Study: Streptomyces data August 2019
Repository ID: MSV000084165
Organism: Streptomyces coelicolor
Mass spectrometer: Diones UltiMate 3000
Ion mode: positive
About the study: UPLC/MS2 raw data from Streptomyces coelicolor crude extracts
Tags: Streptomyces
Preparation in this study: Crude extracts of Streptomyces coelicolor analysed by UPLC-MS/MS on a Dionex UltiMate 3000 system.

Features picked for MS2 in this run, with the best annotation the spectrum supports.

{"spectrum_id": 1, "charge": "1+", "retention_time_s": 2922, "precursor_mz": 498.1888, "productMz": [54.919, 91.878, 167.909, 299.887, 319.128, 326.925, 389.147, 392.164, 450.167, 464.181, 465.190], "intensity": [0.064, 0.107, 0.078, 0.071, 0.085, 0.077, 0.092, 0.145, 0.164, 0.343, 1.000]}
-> No annotation.

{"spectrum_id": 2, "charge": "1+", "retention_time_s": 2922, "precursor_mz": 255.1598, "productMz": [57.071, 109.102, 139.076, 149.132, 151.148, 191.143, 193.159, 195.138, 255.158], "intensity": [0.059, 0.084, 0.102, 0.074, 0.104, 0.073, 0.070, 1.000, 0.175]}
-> Ion formula C14H23O4+; adduct and structure open.
Annotated peaks: 255.158 = C14H23O4+ precursor; 195.138 = C12H19O2+ loss of C2H4O2; 193.159 = C13H21O+ loss of CH2O3; 191.143 = C13H19O+ loss of CH2O2 + H2O; 151.148 = C11H19+; 149.132 = C11H17+; 139.076 = C8H11O2+; 109.102 = C8H13+; 57.071 = C4H9+

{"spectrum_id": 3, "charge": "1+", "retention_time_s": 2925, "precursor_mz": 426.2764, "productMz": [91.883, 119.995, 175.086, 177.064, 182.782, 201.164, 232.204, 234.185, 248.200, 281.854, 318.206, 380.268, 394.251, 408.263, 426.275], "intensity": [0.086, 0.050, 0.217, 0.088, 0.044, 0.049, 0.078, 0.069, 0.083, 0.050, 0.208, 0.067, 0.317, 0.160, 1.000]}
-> Unknown.

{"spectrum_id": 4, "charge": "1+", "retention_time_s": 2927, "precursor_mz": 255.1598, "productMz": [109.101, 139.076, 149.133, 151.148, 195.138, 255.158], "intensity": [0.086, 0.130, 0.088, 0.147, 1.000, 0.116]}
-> Ion C14H23O4+, likely [M+H]+ of C14H22O4; structure open.
Annotated peaks: 255.158 = C14H23O4+ precursor; 195.138 = C12H19O2+ loss of C2H4O2; 151.148 = C11H19+; 149.133 = C11H17+; 139.076 = C8H11O2+; 109.101 = C8H13+

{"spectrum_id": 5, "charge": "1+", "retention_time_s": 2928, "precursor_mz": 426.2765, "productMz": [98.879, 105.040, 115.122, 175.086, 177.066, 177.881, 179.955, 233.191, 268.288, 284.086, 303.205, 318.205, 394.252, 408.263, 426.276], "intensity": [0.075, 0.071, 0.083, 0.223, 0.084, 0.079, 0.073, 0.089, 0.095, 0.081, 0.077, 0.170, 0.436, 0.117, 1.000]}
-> Unknown.

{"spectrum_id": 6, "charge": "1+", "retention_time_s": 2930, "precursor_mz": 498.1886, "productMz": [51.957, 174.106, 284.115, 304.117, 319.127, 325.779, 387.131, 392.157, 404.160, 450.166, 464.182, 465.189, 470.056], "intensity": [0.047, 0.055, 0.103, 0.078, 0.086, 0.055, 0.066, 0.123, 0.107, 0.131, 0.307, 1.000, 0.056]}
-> Not annotated.

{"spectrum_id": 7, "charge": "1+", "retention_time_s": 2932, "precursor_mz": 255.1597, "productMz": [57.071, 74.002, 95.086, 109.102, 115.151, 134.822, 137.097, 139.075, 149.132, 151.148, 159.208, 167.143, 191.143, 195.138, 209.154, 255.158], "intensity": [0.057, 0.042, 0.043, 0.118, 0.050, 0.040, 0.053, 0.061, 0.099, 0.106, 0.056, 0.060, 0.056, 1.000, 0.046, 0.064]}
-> Ion C14H23O4+, likely [M+H]+ of C14H22O4; structure open.
Annotated peaks: 255.158 = C14H23O4+ precursor; 209.154 = C13H21O2+ loss of CH2O2; 195.138 = C12H19O2+ loss of C2H4O2; 191.143 = C13H19O+ loss of CH2O2 + H2O; 167.143 = C11H19O+ loss of C3H4O3; 151.148 = C11H19+; 149.132 = C11H17+; 139.075 = C8H11O2+; 137.097 = C9H13O+; 109.102 = C8H13+; 95.086 = C7H11+; 57.071 = C4H9+

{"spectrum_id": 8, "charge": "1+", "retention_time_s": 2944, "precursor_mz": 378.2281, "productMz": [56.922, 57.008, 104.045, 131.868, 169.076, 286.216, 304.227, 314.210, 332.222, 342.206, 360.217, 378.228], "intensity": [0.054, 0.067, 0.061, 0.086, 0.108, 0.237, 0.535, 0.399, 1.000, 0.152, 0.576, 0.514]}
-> Ion C21H32NO5+, likely [M+H]+ of C21H31NO5; structure open.
Annotated peaks: 378.228 = C21H32NO5+ precursor; 360.217 = C21H30NO4+ loss of H2O; 342.206 = C21H28NO3+ loss of 2 H2O; 332.222 = C20H30NO3+ loss of CH2O2; 304.227 = C19H30NO2+ loss of C2H2O3; 286.216 = C19H28NO+ loss of C2H4O4

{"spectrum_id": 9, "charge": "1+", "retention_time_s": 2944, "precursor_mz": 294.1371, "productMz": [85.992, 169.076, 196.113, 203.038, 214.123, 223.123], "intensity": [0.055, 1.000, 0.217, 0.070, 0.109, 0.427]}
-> No confident match or formula.

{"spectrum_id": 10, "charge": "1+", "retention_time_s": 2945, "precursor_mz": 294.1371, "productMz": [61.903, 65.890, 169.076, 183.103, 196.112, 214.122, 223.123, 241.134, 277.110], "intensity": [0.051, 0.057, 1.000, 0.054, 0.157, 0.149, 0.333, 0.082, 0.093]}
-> Unknown.

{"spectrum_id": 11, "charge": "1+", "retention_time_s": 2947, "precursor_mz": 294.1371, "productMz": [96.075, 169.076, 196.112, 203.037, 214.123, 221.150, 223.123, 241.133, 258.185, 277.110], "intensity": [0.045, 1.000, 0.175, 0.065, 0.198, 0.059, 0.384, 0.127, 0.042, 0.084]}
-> No annotation.

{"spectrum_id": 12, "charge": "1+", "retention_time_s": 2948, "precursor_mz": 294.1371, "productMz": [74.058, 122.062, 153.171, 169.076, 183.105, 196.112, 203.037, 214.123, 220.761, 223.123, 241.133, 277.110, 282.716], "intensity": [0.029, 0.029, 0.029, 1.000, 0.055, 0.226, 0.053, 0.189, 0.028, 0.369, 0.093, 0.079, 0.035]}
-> Unknown.

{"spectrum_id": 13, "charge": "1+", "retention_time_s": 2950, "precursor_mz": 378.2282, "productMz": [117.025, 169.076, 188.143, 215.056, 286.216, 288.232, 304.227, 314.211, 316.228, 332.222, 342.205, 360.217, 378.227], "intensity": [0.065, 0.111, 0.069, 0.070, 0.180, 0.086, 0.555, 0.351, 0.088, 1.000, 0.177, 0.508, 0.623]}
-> Ion C21H32NO5+, likely [M+H]+ of C21H31NO5; structure open.
Annotated peaks: 378.227 = C21H32NO5+ precursor; 360.217 = C21H30NO4+ loss of H2O; 332.222 = C20H30NO3+ loss of CH2O2; 316.228 = C20H30NO2+ loss of CH2O3; 304.227 = C19H30NO2+ loss of C2H2O3; 288.232 = C19H30NO+ loss of C2H2O4; 286.216 = C19H28NO+ loss of C2H4O4; 188.143 = C13H18N+

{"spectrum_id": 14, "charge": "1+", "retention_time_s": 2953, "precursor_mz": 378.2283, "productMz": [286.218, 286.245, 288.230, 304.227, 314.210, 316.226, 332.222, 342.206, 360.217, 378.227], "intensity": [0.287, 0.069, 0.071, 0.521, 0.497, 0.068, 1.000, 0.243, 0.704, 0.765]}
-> Ion C21H32NO5+, likely [M+H]+ of C21H31NO5; structure open.
Annotated peaks: 378.227 = C21H32NO5+ precursor; 360.217 = C21H30NO4+ loss of H2O; 342.206 = C21H28NO3+ loss of 2 H2O; 332.222 = C20H30NO3+ loss of CH2O2; 304.227 = C19H30NO2+ loss of C2H2O3; 286.218 = C19H28NO+ loss of C2H4O4

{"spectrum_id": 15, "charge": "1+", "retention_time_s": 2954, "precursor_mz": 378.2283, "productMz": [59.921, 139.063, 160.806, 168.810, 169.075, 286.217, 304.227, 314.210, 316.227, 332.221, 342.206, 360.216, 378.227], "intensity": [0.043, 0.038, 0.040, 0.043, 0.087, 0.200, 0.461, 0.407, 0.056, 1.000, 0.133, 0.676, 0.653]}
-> Ion C21H32NO5+, likely [M+H]+ of C21H31NO5; structure open.
Annotated peaks: 378.227 = C21H32NO5+ precursor; 360.216 = C21H30NO4+ loss of H2O; 342.206 = C21H28NO3+ loss of 2 H2O; 332.221 = C20H30NO3+ loss of CH2O2; 316.227 = C20H30NO2+ loss of CH2O3; 304.227 = C19H30NO2+ loss of C2H2O3; 286.217 = C19H28NO+ loss of C2H4O4

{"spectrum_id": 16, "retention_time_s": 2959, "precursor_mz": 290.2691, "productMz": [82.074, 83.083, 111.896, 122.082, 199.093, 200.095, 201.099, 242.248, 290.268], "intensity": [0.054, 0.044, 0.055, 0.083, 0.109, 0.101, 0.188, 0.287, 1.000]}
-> No annotation.

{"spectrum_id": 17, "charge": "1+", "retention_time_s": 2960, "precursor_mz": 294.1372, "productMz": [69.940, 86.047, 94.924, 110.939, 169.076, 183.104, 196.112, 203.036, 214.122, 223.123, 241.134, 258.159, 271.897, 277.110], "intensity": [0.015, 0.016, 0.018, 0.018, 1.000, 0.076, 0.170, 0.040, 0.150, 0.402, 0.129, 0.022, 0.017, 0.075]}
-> No confident match or formula.

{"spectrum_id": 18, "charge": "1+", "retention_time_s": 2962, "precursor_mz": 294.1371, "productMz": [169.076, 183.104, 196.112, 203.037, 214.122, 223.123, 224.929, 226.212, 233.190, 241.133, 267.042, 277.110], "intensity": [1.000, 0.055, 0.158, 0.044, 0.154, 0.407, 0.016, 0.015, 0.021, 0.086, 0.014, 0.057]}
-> Unassigned.

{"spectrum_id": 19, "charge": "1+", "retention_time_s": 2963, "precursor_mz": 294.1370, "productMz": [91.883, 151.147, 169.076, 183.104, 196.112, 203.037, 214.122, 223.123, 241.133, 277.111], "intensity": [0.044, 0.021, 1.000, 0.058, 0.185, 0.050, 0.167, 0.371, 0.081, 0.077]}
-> Unassigned.

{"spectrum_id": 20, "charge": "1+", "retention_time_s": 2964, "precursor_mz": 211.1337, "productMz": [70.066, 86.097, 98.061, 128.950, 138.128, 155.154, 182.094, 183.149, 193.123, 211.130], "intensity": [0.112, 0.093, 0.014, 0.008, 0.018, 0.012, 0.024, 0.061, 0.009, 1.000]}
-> No confident match or formula.

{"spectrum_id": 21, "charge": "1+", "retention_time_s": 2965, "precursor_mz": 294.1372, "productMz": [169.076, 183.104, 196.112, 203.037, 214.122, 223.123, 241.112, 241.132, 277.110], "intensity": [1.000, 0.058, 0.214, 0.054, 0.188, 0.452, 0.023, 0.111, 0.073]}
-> No annotation.

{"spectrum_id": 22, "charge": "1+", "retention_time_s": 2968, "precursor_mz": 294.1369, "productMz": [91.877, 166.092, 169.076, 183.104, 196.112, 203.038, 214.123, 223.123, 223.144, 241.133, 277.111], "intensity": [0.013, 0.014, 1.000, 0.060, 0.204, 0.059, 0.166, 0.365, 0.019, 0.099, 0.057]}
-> No annotation.

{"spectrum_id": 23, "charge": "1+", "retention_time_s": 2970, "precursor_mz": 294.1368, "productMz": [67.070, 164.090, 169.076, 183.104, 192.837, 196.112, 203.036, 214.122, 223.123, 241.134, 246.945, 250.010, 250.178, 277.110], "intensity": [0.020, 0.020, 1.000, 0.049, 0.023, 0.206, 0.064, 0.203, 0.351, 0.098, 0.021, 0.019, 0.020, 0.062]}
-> Unknown.

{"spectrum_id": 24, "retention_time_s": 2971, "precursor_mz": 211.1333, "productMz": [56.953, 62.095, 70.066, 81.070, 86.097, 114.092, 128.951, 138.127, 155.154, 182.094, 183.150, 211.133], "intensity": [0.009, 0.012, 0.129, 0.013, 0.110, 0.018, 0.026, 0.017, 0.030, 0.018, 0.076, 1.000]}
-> Not annotated.

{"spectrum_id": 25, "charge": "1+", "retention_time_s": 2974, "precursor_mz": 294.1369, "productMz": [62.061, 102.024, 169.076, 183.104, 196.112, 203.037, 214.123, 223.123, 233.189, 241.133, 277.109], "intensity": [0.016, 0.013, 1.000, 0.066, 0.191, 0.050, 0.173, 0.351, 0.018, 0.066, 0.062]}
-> Not annotated.
